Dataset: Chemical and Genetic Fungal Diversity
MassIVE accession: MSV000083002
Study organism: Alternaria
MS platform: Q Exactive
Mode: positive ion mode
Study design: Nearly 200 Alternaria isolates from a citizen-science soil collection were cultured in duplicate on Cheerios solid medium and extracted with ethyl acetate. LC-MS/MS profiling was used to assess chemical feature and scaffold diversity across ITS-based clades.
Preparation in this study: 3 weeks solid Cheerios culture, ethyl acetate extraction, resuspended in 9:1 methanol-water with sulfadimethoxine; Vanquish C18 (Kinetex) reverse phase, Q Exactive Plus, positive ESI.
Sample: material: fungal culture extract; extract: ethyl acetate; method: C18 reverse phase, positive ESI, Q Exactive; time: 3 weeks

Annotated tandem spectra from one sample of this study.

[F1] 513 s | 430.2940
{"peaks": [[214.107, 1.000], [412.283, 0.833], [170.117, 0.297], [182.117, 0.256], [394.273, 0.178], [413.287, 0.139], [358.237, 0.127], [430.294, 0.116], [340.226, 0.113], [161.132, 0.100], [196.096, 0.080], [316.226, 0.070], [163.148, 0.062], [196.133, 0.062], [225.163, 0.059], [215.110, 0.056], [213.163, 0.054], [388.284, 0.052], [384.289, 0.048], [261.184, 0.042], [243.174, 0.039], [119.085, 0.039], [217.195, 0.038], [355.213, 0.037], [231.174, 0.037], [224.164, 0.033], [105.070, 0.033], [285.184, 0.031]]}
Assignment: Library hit: CCC(C)c1c(O)c(C(=O)C2C3C(C)CC(C)CC3C=CC2C2(C)OC2C)c(O)n1C; C26H39NO4; [M+H]+. Isomers are not excluded.
Assigned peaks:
105.070: C8H9+
119.085: C9H11+
161.132: C12H17+
163.148: C12H19+
170.117: C9H16NO2+ (piece *c1c(O)c(C(C)CC)n(C)c1O)
182.117: C10H16NO2+
196.096: C10H14NO3+ (piece *C(=O)c1c(O)c(C(C)CC)n(C)c1O)
196.133: C11H18NO2+
213.163: C16H21+
214.107: C10H16NO4+
217.195: C16H25+
224.164: C13H22NO2+
225.163: C17H21+
231.174: C16H23O+
243.174: C17H23O+
261.184: C17H25O2+ (piece *C(=O)C1C2C(C)CC(C)CC2C=CC1C1(C)OC1C)
285.184: C19H25O2+
316.226: C20H30NO2+
340.226: C22H30NO2+ loss of C4H10O2
358.237: C22H32NO3+ (piece *C1C=CC2CC(C)CC(C)C2C1C(=O)c1c(O)c(C(C)CC)n(C)c1O)
384.289: C25H38NO2+ loss of CH2O2
388.284: C24H38NO3+ loss of C2H2O
394.273: C26H36NO2+ loss of 2 H2O
412.283: C26H38NO3+ loss of H2O
430.294: C26H40NO4+ precursor

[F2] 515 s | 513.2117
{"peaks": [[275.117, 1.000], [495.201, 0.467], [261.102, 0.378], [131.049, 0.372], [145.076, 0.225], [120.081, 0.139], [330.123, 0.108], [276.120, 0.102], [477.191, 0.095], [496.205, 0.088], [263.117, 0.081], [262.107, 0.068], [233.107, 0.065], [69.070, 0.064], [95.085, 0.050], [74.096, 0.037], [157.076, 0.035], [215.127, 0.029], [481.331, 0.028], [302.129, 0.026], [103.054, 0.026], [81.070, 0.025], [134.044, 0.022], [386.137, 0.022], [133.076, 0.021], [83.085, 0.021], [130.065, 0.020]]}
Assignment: Ion C29H29N4O5+, likely [M+H]+ of C29H28N4O5; structure open. Class: Carboxylic acids and derivatives.
Assigned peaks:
69.070: C5H9+
95.085: C7H11+
120.081: C8H10N+
131.049: C9H7O+
145.076: C9H9N2+
233.107: C16H13N2+
261.102: C17H13N2O+
263.117: C17H15N2O+
275.117: C18H15N2O+
330.123: C20H16N3O2+
477.191: C29H25N4O3+ loss of 2 H2O
495.201: C29H27N4O4+ loss of H2O

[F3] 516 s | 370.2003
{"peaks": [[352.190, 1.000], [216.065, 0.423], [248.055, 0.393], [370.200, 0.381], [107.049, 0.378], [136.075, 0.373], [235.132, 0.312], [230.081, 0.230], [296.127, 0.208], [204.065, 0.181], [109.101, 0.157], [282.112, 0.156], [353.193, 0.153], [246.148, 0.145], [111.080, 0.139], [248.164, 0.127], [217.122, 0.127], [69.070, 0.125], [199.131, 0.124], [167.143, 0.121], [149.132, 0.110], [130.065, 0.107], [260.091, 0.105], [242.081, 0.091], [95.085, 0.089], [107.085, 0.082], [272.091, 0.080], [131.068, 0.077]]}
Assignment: Composition C22H28NO4+; not identified further.
Assigned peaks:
69.070: C5H9+
95.085: C7H11+
107.049: C7H7O+
107.085: C8H11+
109.101: C8H13+
111.080: C7H11O+
130.065: C9H8N+
136.075: C8H10NO+
149.132: C11H17+
167.143: C11H19O+
204.065: C11H10NO3+
216.065: C12H10NO3+
217.122: C14H17O2+
230.081: C13H12NO3+
235.132: C14H19O3+
242.081: C14H12NO3+
246.148: C15H20NO2+
248.164: C15H22NO2+
260.091: C14H14NO4+
272.091: C15H14NO4+ loss of C7H14
282.112: C17H16NO3+ loss of C5H12O
296.127: C18H18NO3+ loss of C4H10O
352.190: C22H26NO3+ loss of H2O
370.200: C22H28NO4+ precursor

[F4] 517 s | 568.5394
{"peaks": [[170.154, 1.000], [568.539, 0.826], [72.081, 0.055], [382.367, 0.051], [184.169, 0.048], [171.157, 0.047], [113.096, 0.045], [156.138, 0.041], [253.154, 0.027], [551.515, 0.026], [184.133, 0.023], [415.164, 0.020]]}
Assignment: C34H70N3O3+ fits the precursor and fragments; [M+H]+ of C34H69N3O3. Structure not assigned.
Assigned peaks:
72.081: C4H10N+
113.096: C7H13O+
156.138: C9H18NO+
170.154: C10H20NO+
184.169: C11H22NO+
382.367: C24H48NO2+
568.539: C34H70N3O3+ precursor

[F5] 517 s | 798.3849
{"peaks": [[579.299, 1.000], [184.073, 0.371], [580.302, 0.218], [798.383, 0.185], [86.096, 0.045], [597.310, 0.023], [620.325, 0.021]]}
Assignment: Not annotated.

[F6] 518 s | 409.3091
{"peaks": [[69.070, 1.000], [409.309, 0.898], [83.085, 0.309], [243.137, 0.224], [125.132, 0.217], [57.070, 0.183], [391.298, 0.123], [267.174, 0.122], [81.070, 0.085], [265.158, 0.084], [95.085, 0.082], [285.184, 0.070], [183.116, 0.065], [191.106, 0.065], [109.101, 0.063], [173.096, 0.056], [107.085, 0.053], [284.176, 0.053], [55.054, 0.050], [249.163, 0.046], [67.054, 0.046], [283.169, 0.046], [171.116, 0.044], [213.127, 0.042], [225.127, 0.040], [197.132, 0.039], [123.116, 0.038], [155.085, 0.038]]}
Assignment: Composition C28H41O2+; not identified further.
Assigned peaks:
55.054: C4H7+
57.070: C4H9+
67.054: C5H7+
69.070: C5H9+
81.070: C6H9+
83.085: C6H11+
95.085: C7H11+
107.085: C8H11+
109.101: C8H13+
125.132: C9H17+
171.116: C13H15+
173.096: C12H13O+
183.116: C14H15+
191.106: C12H15O2+
213.127: C15H17O+
243.137: C16H19O2+
249.163: C19H21+
265.158: C19H21O+
267.174: C19H23O+
283.169: C19H23O2+
285.184: C19H25O2+
391.298: C28H39O+ loss of H2O
409.309: C28H41O2+ precursor

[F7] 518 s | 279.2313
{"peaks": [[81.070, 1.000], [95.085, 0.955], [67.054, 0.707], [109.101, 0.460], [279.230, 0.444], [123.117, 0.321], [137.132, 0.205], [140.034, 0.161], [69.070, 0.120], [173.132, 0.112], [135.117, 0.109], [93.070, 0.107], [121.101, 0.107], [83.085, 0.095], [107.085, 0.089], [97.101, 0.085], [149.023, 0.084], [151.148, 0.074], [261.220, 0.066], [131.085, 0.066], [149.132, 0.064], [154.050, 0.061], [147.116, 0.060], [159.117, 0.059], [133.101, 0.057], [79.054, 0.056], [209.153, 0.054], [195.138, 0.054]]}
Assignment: Composition C18H31O2+; not identified further. Class: Fatty Acyls.
Assigned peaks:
67.054: C5H7+
69.070: C5H9+
79.054: C6H7+
81.070: C6H9+
83.085: C6H11+
93.070: C7H9+
95.085: C7H11+
97.101: C7H13+
107.085: C8H11+
109.101: C8H13+
121.101: C9H13+
123.117: C9H15+
131.085: C10H11+
133.101: C10H13+
135.117: C10H15+
137.132: C10H17+
147.116: C11H15+
149.132: C11H17+
151.148: C11H19+
195.138: C12H19O2+ loss of C6H12
209.153: C13H21O2+ loss of C5H10
261.220: C18H29O+ loss of H2O
279.230: C18H31O2+ precursor

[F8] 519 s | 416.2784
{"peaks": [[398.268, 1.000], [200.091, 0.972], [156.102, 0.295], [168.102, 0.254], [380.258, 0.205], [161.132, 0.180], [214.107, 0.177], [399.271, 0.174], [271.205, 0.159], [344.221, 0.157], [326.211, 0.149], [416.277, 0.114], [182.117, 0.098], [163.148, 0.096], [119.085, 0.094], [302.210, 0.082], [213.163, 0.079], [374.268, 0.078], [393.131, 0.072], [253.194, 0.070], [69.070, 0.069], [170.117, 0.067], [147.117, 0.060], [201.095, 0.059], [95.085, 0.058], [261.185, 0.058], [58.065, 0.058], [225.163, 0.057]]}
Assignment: Level 3: related to the [M+H]+ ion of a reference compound, CCC(C)c1c(O)c(C(=O)C2C3C(C)CC(C)CC3C=CC2C2(C)OC2C)c(O)n1C, with -CH2 (-14.0157 Da). So [M+H]+ of C25H37NO4. Suggests one CH2 fewer (demethylated form or lower homolog). The link is tentative.
Assigned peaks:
69.070: C5H9+
95.085: C7H11+
119.085: C9H11+
147.117: C11H15+
156.102: C8H14NO2+
161.132: C12H17+
163.148: C12H19+
168.102: C9H14NO2+
170.117: C9H16NO2+
182.117: C10H16NO2+
200.091: C9H14NO4+
213.163: C16H21+
214.107: C10H16NO4+
225.163: C17H21+
261.185: C17H25O2+
302.210: C19H28NO2+
326.211: C21H28NO2+ loss of C4H10O2
344.221: C21H30NO3+ loss of C4H8O
374.268: C23H36NO3+ loss of C2H2O
380.258: C25H34NO2+ loss of 2 H2O
398.268: C25H36NO3+ loss of H2O
416.277: C25H38NO4+ precursor

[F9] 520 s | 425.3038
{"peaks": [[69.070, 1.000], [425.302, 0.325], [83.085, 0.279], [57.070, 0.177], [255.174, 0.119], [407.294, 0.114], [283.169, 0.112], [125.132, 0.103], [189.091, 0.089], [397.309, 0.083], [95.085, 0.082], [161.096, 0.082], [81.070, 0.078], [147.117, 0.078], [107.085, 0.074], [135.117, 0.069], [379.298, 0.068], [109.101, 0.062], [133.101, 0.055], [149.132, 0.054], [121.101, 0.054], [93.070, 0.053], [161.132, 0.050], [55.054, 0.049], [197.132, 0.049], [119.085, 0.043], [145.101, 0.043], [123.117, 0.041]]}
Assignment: Composition C28H41O3+; not identified further.
Assigned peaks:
55.054: C4H7+
57.070: C4H9+
69.070: C5H9+
81.070: C6H9+
83.085: C6H11+
93.070: C7H9+
95.085: C7H11+
107.085: C8H11+
109.101: C8H13+
119.085: C9H11+
121.101: C9H13+
123.117: C9H15+
125.132: C9H17+
133.101: C10H13+
135.117: C10H15+
145.101: C11H13+
147.117: C11H15+
149.132: C11H17+
161.096: C11H13O+
161.132: C12H17+
189.091: C12H13O2+
197.132: C15H17+
255.174: C18H23O+
283.169: C19H23O2+
379.298: C27H39O+ loss of CH2O2
397.309: C27H41O2+ loss of CO
407.294: C28H39O2+ loss of H2O
425.302: C28H41O3+ precursor

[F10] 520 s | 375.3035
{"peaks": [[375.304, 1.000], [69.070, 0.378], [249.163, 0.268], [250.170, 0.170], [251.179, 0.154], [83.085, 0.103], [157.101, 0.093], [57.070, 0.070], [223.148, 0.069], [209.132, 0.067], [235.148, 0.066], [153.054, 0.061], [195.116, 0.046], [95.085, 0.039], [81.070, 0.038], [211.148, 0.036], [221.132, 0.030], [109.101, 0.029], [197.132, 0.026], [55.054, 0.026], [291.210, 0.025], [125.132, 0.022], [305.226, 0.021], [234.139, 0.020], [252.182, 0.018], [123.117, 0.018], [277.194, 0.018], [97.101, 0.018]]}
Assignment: Composition C28H39+; not identified further.
Assigned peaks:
55.054: C4H7+
57.070: C4H9+
69.070: C5H9+
81.070: C6H9+
83.085: C6H11+
95.085: C7H11+
97.101: C7H13+
109.101: C8H13+
123.117: C9H15+
125.132: C9H17+
157.101: C12H13+
195.116: C15H15+
197.132: C15H17+
209.132: C16H17+
211.148: C16H19+
221.132: C17H17+
223.148: C17H19+
235.148: C18H19+
249.163: C19H21+
250.170: C19H22+•
251.179: C19H23+
277.194: C21H25+ loss of C7H14
291.210: C22H27+ loss of C6H12
305.226: C23H29+ loss of C5H10
375.304: C28H39+ precursor

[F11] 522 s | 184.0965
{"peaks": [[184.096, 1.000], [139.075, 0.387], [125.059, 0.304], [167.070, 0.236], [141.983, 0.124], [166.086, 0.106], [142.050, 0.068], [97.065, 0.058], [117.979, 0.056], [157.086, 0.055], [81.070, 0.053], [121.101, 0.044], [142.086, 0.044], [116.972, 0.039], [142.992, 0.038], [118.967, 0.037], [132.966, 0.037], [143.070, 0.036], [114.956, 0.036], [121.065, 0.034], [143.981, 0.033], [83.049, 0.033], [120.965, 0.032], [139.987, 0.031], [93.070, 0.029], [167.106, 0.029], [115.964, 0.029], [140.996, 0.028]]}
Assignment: Composition C9H14NO3+; not identified further.
Assigned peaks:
81.070: C6H9+
83.049: C5H7O+
93.070: C7H9+ loss of C2H5NO3
97.065: C6H9O+ loss of C3H5NO2
121.065: C8H9O+ loss of CH5NO2
125.059: C7H9O2+ loss of C2H5NO
139.075: C8H11O2+ loss of CH3NO
142.050: C6H8NO3+ loss of C3H6
142.086: C7H12NO2+ loss of C2H2O
143.070: C7H11O3+ loss of C2H3N
157.086: C8H13O3+ loss of HCN
166.086: C9H12NO2+ loss of H2O
167.070: C9H11O3+ loss of NH3
184.096: C9H14NO3+ precursor
Chance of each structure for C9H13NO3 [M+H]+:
3-Aipta, CC(=O)C1=C(O)C(C(C)C)NC1=O, p=0.10
something else, p=0.90

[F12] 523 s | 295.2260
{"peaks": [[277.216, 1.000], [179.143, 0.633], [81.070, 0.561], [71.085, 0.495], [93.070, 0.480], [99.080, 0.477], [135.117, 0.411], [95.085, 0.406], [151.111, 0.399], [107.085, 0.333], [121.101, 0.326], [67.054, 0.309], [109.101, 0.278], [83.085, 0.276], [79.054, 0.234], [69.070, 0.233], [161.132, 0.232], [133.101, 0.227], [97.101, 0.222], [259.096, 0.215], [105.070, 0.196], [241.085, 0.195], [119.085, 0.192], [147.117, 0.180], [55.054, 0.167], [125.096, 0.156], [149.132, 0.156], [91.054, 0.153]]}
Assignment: Ion C18H31O3+, likely [M+H]+ of C18H30O3; structure open.
Assigned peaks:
55.054: C4H7+
67.054: C5H7+
69.070: C5H9+
71.085: C5H11+
79.054: C6H7+
81.070: C6H9+
83.085: C6H11+
91.054: C7H7+
93.070: C7H9+
95.085: C7H11+
97.101: C7H13+
99.080: C6H11O+
105.070: C8H9+
107.085: C8H11+
109.101: C8H13+
119.085: C9H11+
121.101: C9H13+
125.096: C8H13O+
133.101: C10H13+
135.117: C10H15+
147.117: C11H15+
149.132: C11H17+
151.111: C10H15O+
161.132: C12H17+
179.143: C12H19O+
277.216: C18H29O2+ loss of H2O

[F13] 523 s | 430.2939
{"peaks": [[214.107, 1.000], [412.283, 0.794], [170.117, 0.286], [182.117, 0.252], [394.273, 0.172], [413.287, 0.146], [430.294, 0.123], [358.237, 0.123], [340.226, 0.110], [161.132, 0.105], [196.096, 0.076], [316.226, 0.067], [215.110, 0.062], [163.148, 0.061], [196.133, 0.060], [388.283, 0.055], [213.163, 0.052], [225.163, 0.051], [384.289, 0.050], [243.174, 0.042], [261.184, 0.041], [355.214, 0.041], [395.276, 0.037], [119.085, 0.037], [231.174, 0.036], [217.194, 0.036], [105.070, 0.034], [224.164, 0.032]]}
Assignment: C26H39NO4, [M+H]+, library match (level 2). SMILES CCC(C)c1c(O)c(C(=O)C2C3C(C)CC(C)CC3C=CC2C2(C)OC2C)c(O)n1C No standard was run, so an isomer is possible.
Assigned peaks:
105.070: C8H9+
119.085: C9H11+
161.132: C12H17+
163.148: C12H19+
170.117: C9H16NO2+ (piece *c1c(O)c(C(C)CC)n(C)c1O)
182.117: C10H16NO2+
196.096: C10H14NO3+ (piece *C(=O)c1c(O)c(C(C)CC)n(C)c1O)
196.133: C11H18NO2+
213.163: C16H21+
214.107: C10H16NO4+
217.194: C16H25+
224.164: C13H22NO2+
225.163: C17H21+
231.174: C16H23O+
243.174: C17H23O+
261.184: C17H25O2+ (piece *C(=O)C1C2C(C)CC(C)CC2C=CC1C1(C)OC1C)
316.226: C20H30NO2+
340.226: C22H30NO2+ loss of C4H10O2
358.237: C22H32NO3+ (piece *C1C=CC2CC(C)CC(C)C2C1C(=O)c1c(O)c(C(C)CC)n(C)c1O)
384.289: C25H38NO2+ loss of CH2O2
388.283: C24H38NO3+ loss of C2H2O
394.273: C26H36NO2+ loss of 2 H2O
412.283: C26H38NO3+ loss of H2O
430.294: C26H40NO4+ precursor

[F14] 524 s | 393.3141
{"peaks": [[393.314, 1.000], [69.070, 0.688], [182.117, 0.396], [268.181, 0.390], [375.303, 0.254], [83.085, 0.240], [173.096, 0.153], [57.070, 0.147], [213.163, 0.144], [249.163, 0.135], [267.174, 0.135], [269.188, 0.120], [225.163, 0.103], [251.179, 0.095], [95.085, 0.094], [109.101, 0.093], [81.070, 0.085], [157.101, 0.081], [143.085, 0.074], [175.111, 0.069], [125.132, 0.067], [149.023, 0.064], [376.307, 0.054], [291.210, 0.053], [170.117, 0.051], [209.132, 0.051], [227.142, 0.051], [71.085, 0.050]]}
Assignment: Composition C28H41O+; not identified further.
Assigned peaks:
57.070: C4H9+
69.070: C5H9+
71.085: C5H11+
81.070: C6H9+
83.085: C6H11+
95.085: C7H11+
109.101: C8H13+
125.132: C9H17+
143.085: C11H11+
157.101: C12H13+
173.096: C12H13O+
175.111: C12H15O+
209.132: C16H17+
213.163: C16H21+
225.163: C17H21+
227.142: C16H19O+
249.163: C19H21+
251.179: C19H23+
267.174: C19H23O+
268.181: C19H24O+•
291.210: C22H27+
375.303: C28H39+ loss of H2O
393.314: C28H41O+ precursor

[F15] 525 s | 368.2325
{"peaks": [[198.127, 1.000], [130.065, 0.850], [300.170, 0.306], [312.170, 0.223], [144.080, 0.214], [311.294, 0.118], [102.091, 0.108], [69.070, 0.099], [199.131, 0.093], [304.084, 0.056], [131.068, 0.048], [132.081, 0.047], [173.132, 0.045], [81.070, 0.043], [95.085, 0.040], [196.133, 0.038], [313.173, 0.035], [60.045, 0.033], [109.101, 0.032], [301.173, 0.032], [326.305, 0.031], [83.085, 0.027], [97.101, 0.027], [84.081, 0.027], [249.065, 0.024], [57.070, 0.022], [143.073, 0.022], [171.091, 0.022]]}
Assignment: Ion C22H30N3O2+, likely [M+H]+ of C22H29N3O2; structure open.
Assigned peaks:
69.070: C5H9+
81.070: C6H9+
95.085: C7H11+
102.091: C5H12NO+
130.065: C9H8N+
132.081: C9H10N+
144.080: C10H10N+
173.132: C13H17+
198.127: C14H16N+
300.170: C17H22N3O2+ loss of C5H8
312.170: C18H22N3O2+ loss of C4H8
Chance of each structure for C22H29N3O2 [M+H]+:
CC(C)=CCC12CC3C(=O)NC(CC(C)C)C(=O)N3C1Nc1ccccc12, p=0.11
Brevicompanine B, C=CC(C)(C)C12CC3C(=O)NC(CC(C)C)C(=O)N3C1Nc1ccccc12, p=0.07
CC(C)=CCn1cc(CC2NC(=O)C(CC(C)C)NC2=O)c2ccccc21 (in silico), p=0.05
CC(C)=CCc1[nH]c2ccccc2c1CC1NC(=O)C(CC(C)C)NC1=O, p=0.05
something else, p=0.72

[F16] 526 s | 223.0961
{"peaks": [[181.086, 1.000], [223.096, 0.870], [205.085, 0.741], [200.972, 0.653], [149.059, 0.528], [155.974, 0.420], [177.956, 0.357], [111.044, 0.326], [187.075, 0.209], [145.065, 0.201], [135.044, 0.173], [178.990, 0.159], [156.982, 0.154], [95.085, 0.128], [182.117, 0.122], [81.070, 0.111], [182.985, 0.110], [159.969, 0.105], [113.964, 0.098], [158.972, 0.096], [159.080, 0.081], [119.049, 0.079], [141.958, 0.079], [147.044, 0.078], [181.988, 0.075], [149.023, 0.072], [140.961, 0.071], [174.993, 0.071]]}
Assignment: Ion C12H15O4+, likely [M+H]+ of C12H14O4; structure open.
Assigned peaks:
81.070: C6H9+
95.085: C7H11+
111.044: C6H7O2+
119.049: C8H7O+
135.044: C8H7O2+ loss of C4H8O2
145.065: C10H9O+ loss of C2H6O3
147.044: C9H7O2+ loss of C3H8O2
149.023: C8H5O3+ loss of C4H10O
149.059: C9H9O2+ loss of C3H6O2
159.080: C11H11O+ loss of CH2O2 + H2O
181.086: C10H13O3+ loss of C2H2O
187.075: C12H11O2+ loss of 2 H2O
205.085: C12H13O3+ loss of H2O
223.096: C12H15O4+ precursor

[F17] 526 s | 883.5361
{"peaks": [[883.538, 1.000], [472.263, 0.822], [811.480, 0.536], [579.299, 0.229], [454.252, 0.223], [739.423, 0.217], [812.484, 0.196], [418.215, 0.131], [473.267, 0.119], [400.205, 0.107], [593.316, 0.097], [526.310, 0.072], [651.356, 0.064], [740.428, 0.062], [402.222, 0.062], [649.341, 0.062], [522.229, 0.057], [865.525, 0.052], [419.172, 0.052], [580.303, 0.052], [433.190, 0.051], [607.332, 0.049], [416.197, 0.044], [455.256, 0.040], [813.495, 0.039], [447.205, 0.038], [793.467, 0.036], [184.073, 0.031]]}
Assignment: Not annotated.

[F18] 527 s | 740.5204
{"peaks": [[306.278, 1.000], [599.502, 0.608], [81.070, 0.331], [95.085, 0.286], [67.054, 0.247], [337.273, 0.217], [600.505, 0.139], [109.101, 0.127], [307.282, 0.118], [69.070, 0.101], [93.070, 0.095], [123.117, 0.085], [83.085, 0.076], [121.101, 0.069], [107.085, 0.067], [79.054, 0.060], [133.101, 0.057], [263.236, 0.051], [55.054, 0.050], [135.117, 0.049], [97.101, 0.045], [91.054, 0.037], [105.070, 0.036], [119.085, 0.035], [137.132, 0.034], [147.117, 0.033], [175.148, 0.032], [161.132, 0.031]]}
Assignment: Lipid: PE 36:4 (C41H74NO8P, [M+H]+).
Assigned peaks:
55.054: C4H7+
67.054: C5H7+
69.070: C5H9+
79.054: C6H7+
81.070: C6H9+
83.085: C6H11+
93.070: C7H9+
95.085: C7H11+
97.101: C7H13+
107.085: C8H11+
109.101: C8H13+
121.101: C9H13+
123.117: C9H15+
133.101: C10H13+
135.117: C10H15+
263.236: C18H31O+
306.278: C20H36NO+
337.273: C21H37O3+
599.502: C39H67O4+

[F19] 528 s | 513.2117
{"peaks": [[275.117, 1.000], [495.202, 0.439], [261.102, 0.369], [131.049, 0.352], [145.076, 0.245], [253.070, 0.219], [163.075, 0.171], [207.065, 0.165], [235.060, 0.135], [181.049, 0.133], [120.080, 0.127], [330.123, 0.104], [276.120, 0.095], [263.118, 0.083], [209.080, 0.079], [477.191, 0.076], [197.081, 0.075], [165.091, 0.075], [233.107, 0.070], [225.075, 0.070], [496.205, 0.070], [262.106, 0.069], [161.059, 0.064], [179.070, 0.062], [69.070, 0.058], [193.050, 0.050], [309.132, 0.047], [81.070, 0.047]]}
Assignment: Ion C29H29N4O5+, likely [M+H]+ of C29H28N4O5; structure open. Class: Carboxylic acids and derivatives.
Assigned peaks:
69.070: C5H9+
81.070: C6H9+
120.080: C8H10N+
131.049: C9H7O+
145.076: C9H9N2+
161.059: C10H9O2+
163.075: C10H11O2+
165.091: C10H13O2+
179.070: C10H11O3+
181.049: C9H9O4+
197.081: C10H13O4+
207.065: C11H11O4+
209.080: C11H13O4+
225.075: C11H13O5+
233.107: C16H13N2+
235.060: C12H11O5+
261.102: C17H13N2O+
263.118: C17H15N2O+
275.117: C18H15N2O+
330.123: C20H16N3O2+
477.191: C29H25N4O3+ loss of 2 H2O
495.202: C29H27N4O4+ loss of H2O

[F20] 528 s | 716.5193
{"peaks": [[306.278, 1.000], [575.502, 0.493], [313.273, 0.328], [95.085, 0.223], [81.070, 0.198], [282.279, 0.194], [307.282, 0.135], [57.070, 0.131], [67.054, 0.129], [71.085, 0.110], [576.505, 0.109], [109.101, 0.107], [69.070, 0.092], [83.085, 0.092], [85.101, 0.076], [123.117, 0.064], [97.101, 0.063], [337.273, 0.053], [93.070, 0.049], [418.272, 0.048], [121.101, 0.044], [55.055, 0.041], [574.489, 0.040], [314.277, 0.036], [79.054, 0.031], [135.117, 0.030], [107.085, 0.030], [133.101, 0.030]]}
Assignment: phosphatidylethanolamine; PE 34:2; C39H74NO8P; [M+H]+. Sum composition; the individual chains are not resolved.
Assigned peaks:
55.055: C4H7+
57.070: C4H9+
67.054: C5H7+
69.070: C5H9+
71.085: C5H11+
81.070: C6H9+
83.085: C6H11+
85.101: C6H13+
93.070: C7H9+
95.085: C7H11+
97.101: C7H13+
109.101: C8H13+
121.101: C9H13+
123.117: C9H15+
282.279: C18H36NO+
306.278: C20H36NO+
313.273: C19H37O3+
337.273: C21H37O3+
418.272: C21H41NO5P+
575.502: C37H67O4+

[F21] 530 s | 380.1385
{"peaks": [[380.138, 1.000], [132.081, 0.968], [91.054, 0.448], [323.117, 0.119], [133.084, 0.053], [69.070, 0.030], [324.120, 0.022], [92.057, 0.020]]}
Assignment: Composition C24H18N3O2+; not identified further. Class: Pyrimidodiazepines.
Assigned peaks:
91.054: C7H7+
132.081: C9H10N+
323.117: C22H15N2O+ loss of C2H3NO
380.138: C24H18N3O2+ precursor

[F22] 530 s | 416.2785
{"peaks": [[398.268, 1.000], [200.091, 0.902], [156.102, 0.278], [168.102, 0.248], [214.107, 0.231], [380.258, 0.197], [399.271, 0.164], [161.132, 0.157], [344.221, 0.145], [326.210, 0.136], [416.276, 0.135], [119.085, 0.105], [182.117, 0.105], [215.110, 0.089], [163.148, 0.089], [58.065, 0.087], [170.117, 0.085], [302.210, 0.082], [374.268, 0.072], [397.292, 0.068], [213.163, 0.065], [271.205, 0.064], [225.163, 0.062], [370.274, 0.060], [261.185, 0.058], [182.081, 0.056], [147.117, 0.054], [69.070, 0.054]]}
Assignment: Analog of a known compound (CCC(C)c1c(O)c(C(=O)C2C3C(C)CC(C)CC3C=CC2C2(C)OC2C)c(O)n1C); mass difference -14.0157, -CH2. That gives C25H37NO4 ([M+H]+). Most simply one CH2 fewer (demethylated form or lower homolog), position undetermined. The formula is firmer than the structure.
Assigned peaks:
69.070: C5H9+
119.085: C9H11+
147.117: C11H15+
156.102: C8H14NO2+
161.132: C12H17+
163.148: C12H19+
168.102: C9H14NO2+
170.117: C9H16NO2+
182.081: C9H12NO3+
182.117: C10H16NO2+
200.091: C9H14NO4+
213.163: C16H21+
214.107: C10H16NO4+
225.163: C17H21+
261.185: C17H25O2+
302.210: C19H28NO2+
326.210: C21H28NO2+ loss of C4H10O2
344.221: C21H30NO3+ loss of C4H8O
370.274: C24H36NO2+ loss of CH2O2
374.268: C23H36NO3+ loss of C2H2O
380.258: C25H34NO2+ loss of 2 H2O
398.268: C25H36NO3+ loss of H2O
416.276: C25H38NO4+ precursor
